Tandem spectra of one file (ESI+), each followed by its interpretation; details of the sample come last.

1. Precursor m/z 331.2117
Abundant (over 20%)	83.049 [C5H7O+] 101.060 [C5H9O2+] 107.085 [C8H11+] 111.044 [C6H7O2+] 115.076 [C6H11O2+] 129.055 [C6H9O3+] 135.117 [C10H15+] 143.070 [C7H11O3+] 153.127 [C10H17O+] 161.081 [C7H13O4+] 267.174 285.185 313.181
Less abundant (5 to 20%)	93.070 [C7H9+] 95.086 [C7H11+] 97.065 [C6H9O+] 109.101 [C8H13+] 121.101 [C9H13+] 145.101 [C11H13+] 147.065 [C6H11O4+] 157.101 [C12H13+] 171.117 [C13H15+] 183.117 [C14H15+] 185.154 [C11H21O2+] 197.132 [C15H17+] 225.128 270.271 271.170
Interpretation: Likely formula C17H30O6 ([M+H]+, ion C17H31O6+). Class: Fatty Acyls. Elutes at 584 s.

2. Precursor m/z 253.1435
Abundant (over 20%)	109.065 [C7H9O+] 111.080 [C7H11O+] 141.055 [C7H9O3+] 151.076 [C9H11O2+] 167.107 [C10H15O2+ loss of C4H6O2] 169.086 [C9H13O3+ loss of C5H8O] 179.107 [C11H15O2+ loss of C3H6O2] 197.117 [C11H17O3+ loss of C3H4O] 211.133 [C12H19O3+ loss of C2H2O] 253.144 [precursor]
Less abundant (5 to 20%)	81.070 [C6H9+] 83.086 [C6H11+] 95.086 [C7H11+] 97.028 [C5H5O2+] 97.065 [C6H9O+] 99.081 [C6H11O+] 109.101 [C8H13+] 123.081 [C8H11O+] 137.133 [C10H17+] 139.075 [C8H11O2+] 141.091 [C8H13O2+] 165.128 [C11H17O+ loss of C3H4O3] 179.143 [C12H19O+ loss of C2H2O3] 197.153 [C12H21O2+ loss of C2O2] 206.126 207.137 [C13H19O2+ loss of CH2O2] 221.150 225.148 [C13H21O3+ loss of CO]
Interpretation: Ion formula C14H21O4+; adduct and structure open. Elutes at 599 s.

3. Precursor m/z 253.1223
Abundant (over 20%)	175.075 [C11H11O2+ loss of C6H6] 235.112 [C17H15O+ loss of H2O] 253.122 [precursor]
Less abundant (5 to 20%)	105.033 [C7H5O+] 197.081 207.081 [C15H11O+ loss of C2H6O]
Low abundance (up to 5%)	91.054 95.085 109.101 119.086 123.080 151.075 [C9H11O2+] 178.078 193.101 211.052 220.088 221.154
Interpretation: Likely formula C17H16O2 ([M+H]+, ion C17H17O2+). Elutes at 587 s.

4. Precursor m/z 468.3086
Abundant (over 20%)	104.107 [C5H14NO+] 184.073 [C5H15NO4P+]
Less abundant (5 to 20%)	86.097 [C5H12N+] 125.000 [C2H6O4P+] 450.301 468.314 [precursor]
Low abundance (up to 5%)	95.085 107.085 109.101 133.102 285.243 427.208
Interpretation: lysophosphatidylcholine; LPC 14:0; C22H46NO7P; [M+H]+. Elutes at 584 s.

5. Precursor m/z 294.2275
Abundant (over 20%)	87.044 [C4H7O2+] 115.112 [C7H15O+] 117.091 [C6H13O2+] 173.154 [C10H21O2+] 248.173
Less abundant (5 to 20%)	97.101 [C7H13+] 194.125 197.081 249.206 [C13H29O4+ loss of CH3NO] 276.168 277.197
Low abundance (up to 5%)	79.054 81.070 95.085 101.096 [C6H13O+] 107.086 121.101 [C9H13+] 123.080 145.101 150.100 151.096 163.097 192.110 216.146 220.178 238.115 258.158 276.198
Interpretation: Likely formula C14H28O5 ([M+NH4]+, ion C14H32NO5+). Elutes at 590 s.
Chance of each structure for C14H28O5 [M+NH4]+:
2-[2-(2-butoxypropoxy)propoxy]propyl formate, CCCCOC(C)COC(C)COC(C)COC=O (9%)
CCCCOCC(C)OCC(C)OCC(C)OC=O (in silico) (7%)
CCCCOCCCOCCCOCCCOC=O (in silico) (3%)
2-[2-(2-butan-2-yloxypropoxy)propoxy]propyl formate, CCC(C)OC(C)COC(C)COC(C)COC=O (3%)
none of these (78%)

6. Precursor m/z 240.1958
Abundant (over 20%)	81.070 [C6H9+] 95.085 [C7H11+] 97.101 [C7H13+] 107.086 [C8H11+] 121.101 [C9H13+] 177.164 [C13H21+ loss of CH5NO2] 194.191 [C13H24N+ loss of CH2O2] 240.196 [precursor]
Less abundant (5 to 20%)	83.086 [C6H11+] 85.101 [C6H13+] 86.060 [C4H8NO+] 93.070 [C7H9+] 95.049 [C6H7O+] 97.065 [C6H9O+] 109.101 [C8H13+] 111.081 [C7H11O+] 124.084 124.112 [C8H14N+] 135.117 [C10H15+] 138.128 [C9H16N+] 152.143 [C10H18N+ loss of C4H8O2] 195.174 [C13H23O+ loss of CH3NO] 199.188 204.174 [C14H22N+ loss of 2 H2O]
Interpretation: Ion formula C14H26NO2+; adduct and structure open. Elutes at 581 s.

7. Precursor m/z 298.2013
Abundant (over 20%)	137.096 [C9H13O+] 179.107 [C11H15O2+]
Less abundant (5 to 20%)	197.117 [C11H17O3+] 239.238 257.114 263.165 [C16H23O3+ loss of H2O + NH3] 281.174 [C16H25O4+ loss of NH3]
Low abundance (up to 5%)	81.033 81.070 95.086 102.092 109.101 118.090 141.054 [C7H9O3+] 151.111 161.097 161.131 207.102
Interpretation: Likely formula C16H24O4 ([M+NH4]+, ion C16H28NO4+). Elutes at 590 s.

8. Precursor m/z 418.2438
Abundant (over 20%)	111.044 [C6H7O2+] 201.112 [C10H17O4+] 401.217 [C20H33O8+ loss of NH3]
Less abundant (5 to 20%)	101.060 [C5H9O2+] 129.055 [C6H9O3+] 147.065 [C6H11O4+] 183.102 [C10H15O3+] 273.170 [C14H25O5+]
Low abundance (up to 5%)	83.049 [C5H7O+] 165.091 255.160 [C14H23O4+]
Interpretation: Ion formula C20H36NO8+; adduct and structure open. Class: Carboxylic acids and derivatives. Elutes at 586 s.

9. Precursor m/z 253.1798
Abundant (over 20%)	141.055 [C7H9O3+] 179.107 [C11H15O2+ loss of C4H10O] 197.117 [C11H17O3+ loss of C4H8]
Less abundant (5 to 20%)	97.028 [C5H5O2+] 123.044 [C7H7O2+] 253.180 [precursor]
Low abundance (up to 5%)	81.034 95.049 [C6H7O+] 99.044 109.101 113.060 137.096 151.112 [C10H15O+] 179.141
Interpretation: Likely formula C15H24O3 ([M+H]+, ion C15H25O3+). Elutes at 596 s.
Chance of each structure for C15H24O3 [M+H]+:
5,7-ditert-butyl-8-oxabicyclo[3.2.1]octane-3,6-dione, CC(C)(C)C1C(=O)C2(C(C)(C)C)CC(=O)CC1O2 (9%)
CC(C)(C)CC(=O)C=CC=CC(=O)OC(C)(C)C (in silico) (4%)
none of these (87%)

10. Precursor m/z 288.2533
Abundant (over 20%)	88.076 [C4H10NO+] 106.086 [C4H12NO2+] 227.201 [C14H27O2+ loss of C2H7NO]
Less abundant (5 to 20%)	288.253 [precursor]
Low abundance (up to 5%)	270.244
Interpretation: Lauryl diethanolamide, CCCCCCCCCCCC(=O)N(CCO)CCO or a close isomer (C16H33NO3, [M+H]+). Class: Fatty Acyls. Elutes at 583 s.
Chance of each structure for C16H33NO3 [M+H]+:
Lauryl diethanolamide, CCCCCCCCCCCC(=O)N(CCO)CCO (16%)
none of these (84%)

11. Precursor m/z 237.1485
Abundant (over 20%)	153.091 [C9H13O2+ loss of C5H8O] 219.138 [C14H19O2+ loss of H2O] 237.149 [precursor]
Less abundant (5 to 20%)	107.086 [C8H11+] 121.101 [C9H13+] 123.081 [C8H11O+] 127.075 [C7H11O2+] 135.081 [C9H11O+] 173.133 [C13H17+ loss of CH2O2 + H2O] 175.148 [C13H19+ loss of CH2O3] 191.143 [C13H19O+ loss of CH2O2] 209.154 [C13H21O2+ loss of CO]
Low abundance (up to 5%)	81.070 [C6H9+] 83.086 [C6H11+] 95.085 [C7H11+] 109.065 [C7H9O+] 109.101 [C8H13+] 119.085 [C9H11+] 133.102 [C10H13+] 135.117 [C10H15+] 145.101 [C11H13+ loss of C3H8O3] 149.096 [C10H13O+ loss of C4H8O2] 149.133 [C11H17+ loss of C3H4O3] 163.075 [C10H11O2+ loss of C4H10O] 177.127 [C12H17O+ loss of C2H4O2] 181.086 [C10H13O3+ loss of C4H8] 193.159 [C13H21O+ loss of CO2] 208.110
Interpretation: Likely formula C14H20O3 ([M+H]+, ion C14H21O3+). Elutes at 598 s.

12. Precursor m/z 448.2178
Abundant (over 20%)	155.070 [C8H11O3+]
Less abundant (5 to 20%)	87.044 [C4H7O2+] 173.082 [C8H13O4+] 241.107 [C12H17O5+] 259.118 [C12H19O6+] 285.242 [C17H33O3+] 345.155 [C16H25O8+] 387.192 395.222 405.202 413.232
Low abundance (up to 5%)	81.070 93.070 105.070 [C8H9+] 107.085 [C8H11+] 109.101 [C8H13+] 119.086 120.966 121.101 [C9H13+] 133.101 137.096 145.101 161.097 171.117 [C13H15+] 367.228 394.891 407.180 407.228
Interpretation: Likely formula C20H30O10 ([M+NH4]+, ion C20H34NO10+). Elutes at 580 s.
Chance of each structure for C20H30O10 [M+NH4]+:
CC1CC(=O)OC(C)CC(=O)OC(C)CC(=O)OC(C)CC(=O)OC(C)CC(=O)O1 (44%)
none of these (56%)

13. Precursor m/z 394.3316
Abundant (over 20%)	174.149 [C9H20NO2+] 394.332 [precursor]
Less abundant (5 to 20%)	98.096 [C6H12N+] 116.107 [C6H14NO+] 156.138 [C9H18NO+] 376.321 [C24H42NO2+ loss of H2O]
Low abundance (up to 5%)	81.070 [C6H9+] 85.101 [C6H13+] 88.076 [C4H10NO+] 91.054 95.086 96.081 [C6H10N+] 100.112 [C6H14N+] 107.086 112.112 [C7H14N+] 114.091 [C6H12NO+] 121.065 121.101 [C9H13+] 134.118 [C6H16NO2+] 138.128 [C9H16N+] 261.221 [C18H29O+] 318.280 331.190 331.226 353.173 359.187 359.223 377.235
Interpretation: Likely formula C24H43NO3 ([M+H]+, ion C24H44NO3+). Elutes at 585 s.

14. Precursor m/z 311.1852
Abundant (over 20%)	191.107 [C12H15O2+] 199.060 [C9H11O5+] 209.117 [C12H17O3+] 237.111 255.123 [C13H19O5+ loss of C4H8] 265.180 [C16H25O3+ loss of CH2O2]
Less abundant (5 to 20%)	81.070 [C6H9+] 93.070 [C7H9+] 95.049 [C6H7O+] 95.086 [C7H11+] 107.085 [C8H11+] 109.101 [C8H13+] 119.086 [C9H11+] 121.065 [C8H9O+] 121.101 [C9H13+] 131.085 [C10H11+] 133.102 [C10H13+] 145.101 [C11H13+] 149.132 [C11H17+] 151.039 [C8H7O3+] 153.055 [C8H9O3+] 163.039 [C9H7O3+] 173.096 181.050 [C9H9O4+] 219.102 247.169 [C16H23O2+ loss of CH2O2 + H2O] 266.183 293.177
Interpretation: Ion formula C17H27O5+; adduct and structure open. Elutes at 586 s.

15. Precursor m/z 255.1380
Abundant (over 20%)	105.034 [C7H5O+] 255.138 [precursor]
Less abundant (5 to 20%)	159.081 [C11H11O+ loss of C6H8O] 194.109 [C15H14+•] 195.138 209.133 [C16H17+ loss of CH2O2] 222.104 [C16H14O+•] 227.143 [C16H19O+ loss of CO] 237.128 [C17H17O+ loss of H2O]
Low abundance (up to 5%)	91.054 [C7H7+] 95.049 [C6H7O+] 95.086 [C7H11+] 97.065 [C6H9O+] 107.086 [C8H11+] 109.101 [C8H13+] 115.054 [C9H7+] 121.101 [C9H13+] 131.086 [C10H11+] 135.080 [C9H11O+] 135.117 [C10H15+] 149.097 [C10H13O+] 163.075 [C10H11O2+ loss of C7H8] 181.101 [C14H13+ loss of C3H6O2] 195.117 [C15H15+ loss of C2H4O2] 199.076 [C13H11O2+ loss of C4H8] 213.127 [C15H17O+ loss of C2H2O] 237.185 240.114 [C16H16O2+•]
Interpretation: Ion formula C17H19O2+; adduct and structure open. Elutes at 597 s.

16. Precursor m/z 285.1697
Abundant (over 20%)	95.086 [C7H11+] 111.081 [C7H11O+] 151.075 [C9H11O2+] 167.107 [C10H15O2+] 169.086 [C9H13O3+] 179.143 [C12H19O+] 197.153 [C12H21O2+ loss of C3H4O3] 207.138 [C13H19O2+ loss of C2H6O3] 211.133 [C12H19O3+ loss of C3H6O2] 225.148 [C13H21O3+ loss of C2H4O2] 253.143 [C14H21O4+ loss of CH4O] 267.159 [C15H23O4+ loss of H2O]
Less abundant (5 to 20%)	81.070 [C6H9+] 83.086 [C6H11+] 97.065 [C6H9O+] 109.065 [C7H9O+] 109.101 [C8H13+] 119.086 [C9H11+] 121.101 [C9H13+] 123.080 [C8H11O+] 123.117 [C9H15+] 137.132 [C10H17+] 139.075 [C8H11O2+] 141.091 [C8H13O2+] 161.133 [C12H17+] 163.148 [C12H19+] 165.128 [C11H17O+] 183.102 [C10H15O3+]
Interpretation: Ion formula C15H25O5+; adduct and structure open. Elutes at 599 s.

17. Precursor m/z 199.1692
Abundant (over 20%)	111.117 [C8H15+ loss of C4H8O2] 113.096 [C7H13O+ loss of C5H10O] 181.159 [C12H21O+ loss of H2O] 199.169 [precursor]
Less abundant (5 to 20%)	83.086 [C6H11+] 86.060 95.086 [C7H11+] 107.085 [C8H11+ loss of C4H12O2] 121.101 [C9H13+ loss of C3H10O2] 123.117 [C9H15+ loss of C3H8O2] 125.096 [C8H13O+ loss of C4H10O] 135.117 [C10H15+ loss of C2H8O2] 158.154 163.148 [C12H19+ loss of 2 H2O]
Low abundance (up to 5%)	87.064 87.081 93.070 97.101 111.081 125.002 137.133 141.000 157.101 164.152 171.117
Interpretation: Ion formula C12H23O2+; adduct and structure open. Elutes at 582 s.

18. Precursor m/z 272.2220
Abundant (over 20%)	194.190 [C13H24N+ loss of C2H6O3] 240.196 [C14H26NO2+ loss of CH4O]
Less abundant (5 to 20%)	81.070 [C6H9+] 83.086 [C6H11+] 95.086 [C7H11+] 97.101 [C7H13+] 107.086 [C8H11+] 109.101 [C8H13+] 121.101 [C9H13+] 135.117 [C10H15+] 177.164 [C13H21+ loss of C2H9NO3] 187.148 [C14H19+ loss of CH11NO3] 195.174 [C13H23O+ loss of C2H7NO2]
Low abundance (up to 5%)	79.055 93.070 97.065 111.081 111.117 124.112 138.128 145.101 149.133 195.138 204.174 212.201 222.185 237.186 254.248
Interpretation: Ion formula C15H30NO3+; adduct and structure open. Elutes at 580 s.

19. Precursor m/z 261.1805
Abundant (over 20%)	86.060 [C4H8NO+] 98.073 100.076 [C5H10NO+] 114.091 [C6H12NO+] 128.107 [C7H14NO+] 142.123 [C8H16NO+] 185.177 261.183 [precursor]
Less abundant (5 to 20%)	81.070 [C6H9+] 83.086 [C6H11+] 95.086 [C7H11+] 105.070 [C8H9+] 107.085 [C8H11+] 109.101 [C8H13+] 115.099 119.085 [C9H11+] 133.101 [C10H13+] 145.101 [C11H13+] 156.138 [C9H18NO+] 157.101 159.117 163.149 173.132 187.112 187.148 201.127 243.138 243.174
Interpretation: Likely formula C12H24N2O4 ([M+H]+, ion C12H25N2O4+). Elutes at 580 s.

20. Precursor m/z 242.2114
Abundant (over 20%)	81.070 [C6H9+] 83.086 [C6H11+] 95.086 [C7H11+] 97.101 [C7H13+] 107.085 [C8H11+] 109.101 [C8H13+] 123.117 [C9H15+] 133.101 [C10H13+] 189.164 [C14H21+ loss of 2 H2O + NH3] 207.175 [C14H23O+ loss of H2O + NH3] 242.211 [precursor]
Less abundant (5 to 20%)	79.054 [C6H7+] 91.054 [C7H7+] 93.070 [C7H9+] 99.080 [C6H11O+] 105.070 [C8H9+] 111.080 [C7H11O+] 111.117 [C8H15+] 119.086 [C9H11+] 121.101 [C9H13+] 123.080 [C8H11O+] 125.096 [C8H13O+] 137.096 147.117 [C11H15+ loss of C3H13NO2] 151.112 161.133 [C12H17+ loss of C2H11NO2] 165.164 [C12H21+ loss of C2H7NO2] 225.185 [C14H25O2+ loss of NH3]
Interpretation: Ion formula C14H28NO2+; adduct and structure open. Elutes at 592 s.

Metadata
Source given for the study: environmental samples
Acquired on: Q Exactive
Study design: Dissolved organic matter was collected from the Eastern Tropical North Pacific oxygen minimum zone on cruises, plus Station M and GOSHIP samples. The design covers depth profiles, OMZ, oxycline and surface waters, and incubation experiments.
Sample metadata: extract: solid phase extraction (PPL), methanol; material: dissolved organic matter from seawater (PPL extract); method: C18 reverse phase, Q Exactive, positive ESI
Data set: Lab ETNP 2017 and 2018
Keywords: DOM, marine metabolomes
Accession: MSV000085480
